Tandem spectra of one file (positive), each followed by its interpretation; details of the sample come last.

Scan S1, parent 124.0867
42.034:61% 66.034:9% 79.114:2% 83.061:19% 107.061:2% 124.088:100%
The ion is C6H10N3+. Estimated probability 0.98. RT = 75.2 min

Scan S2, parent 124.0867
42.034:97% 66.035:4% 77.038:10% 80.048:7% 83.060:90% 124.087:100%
The ion is C6H10N3+. Estimated probability 0.98. RT = 77.3 min

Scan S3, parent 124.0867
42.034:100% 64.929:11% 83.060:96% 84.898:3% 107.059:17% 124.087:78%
The ion is C6H10N3+. Estimated probability 1.00. RT = 76.8 min

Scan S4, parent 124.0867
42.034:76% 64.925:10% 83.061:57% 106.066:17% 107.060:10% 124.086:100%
The ion is C6H10N3+. Estimated probability 1.00. RT = 76.2 min

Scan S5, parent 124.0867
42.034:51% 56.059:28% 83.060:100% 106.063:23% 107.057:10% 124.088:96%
The ion is C6H10N3+. Estimated probability 1.00. RT = 75.7 min

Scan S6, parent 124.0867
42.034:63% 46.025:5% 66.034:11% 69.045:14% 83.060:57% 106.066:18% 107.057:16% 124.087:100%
The ion is C6H10N3+. Estimated probability 1.00. RT = 77.9 min

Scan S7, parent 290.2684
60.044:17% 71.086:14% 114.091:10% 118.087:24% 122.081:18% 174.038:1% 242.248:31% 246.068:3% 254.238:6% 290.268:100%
The ion is C16H36NO3+. Class: Organonitrogen compounds. Estimated probability 0.92. RT = 76.3 min.
Possible structures for C16H36NO3 [M]+ (probability): 30% dodecyl-hydroxy-bis(2-hydroxyethyl)azanium, CCCCCCCCCCCC[N+](O)(CCO)CCO | 70% not listed

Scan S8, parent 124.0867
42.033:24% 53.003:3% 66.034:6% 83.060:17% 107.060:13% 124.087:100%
The ion is C6H10N3+. Estimated probability 1.00. RT = 76.8 min

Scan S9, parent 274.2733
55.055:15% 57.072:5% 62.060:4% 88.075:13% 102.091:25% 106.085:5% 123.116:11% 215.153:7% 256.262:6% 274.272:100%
The ion is C16H36NO2+. Class: Fatty Acyls. Estimated probability 1.00. RT = 76.6 min

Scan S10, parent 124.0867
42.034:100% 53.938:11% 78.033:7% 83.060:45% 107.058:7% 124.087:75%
The ion is C6H10N3+. Estimated probability 1.00. RT = 75.7 min

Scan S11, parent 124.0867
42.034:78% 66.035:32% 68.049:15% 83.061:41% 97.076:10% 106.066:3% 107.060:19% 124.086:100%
The ion is C6H10N3+. Estimated probability 1.00. RT = 76.2 min

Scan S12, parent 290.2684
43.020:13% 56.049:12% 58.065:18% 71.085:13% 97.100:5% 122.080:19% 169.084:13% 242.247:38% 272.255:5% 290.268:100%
The ion is C16H36NO3+. Estimated probability 0.98. RT = 75.1 min.
Possible structures for C16H36NO3 [M]+ (probability): 30% dodecyl-hydroxy-bis(2-hydroxyethyl)azanium, CCCCCCCCCCCC[N+](O)(CCO)CCO | 70% not listed

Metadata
Organism: Homo sapiens
Acquired on: 6545 Q-TOF LC/MS
Dose: 15 uL injection
Study: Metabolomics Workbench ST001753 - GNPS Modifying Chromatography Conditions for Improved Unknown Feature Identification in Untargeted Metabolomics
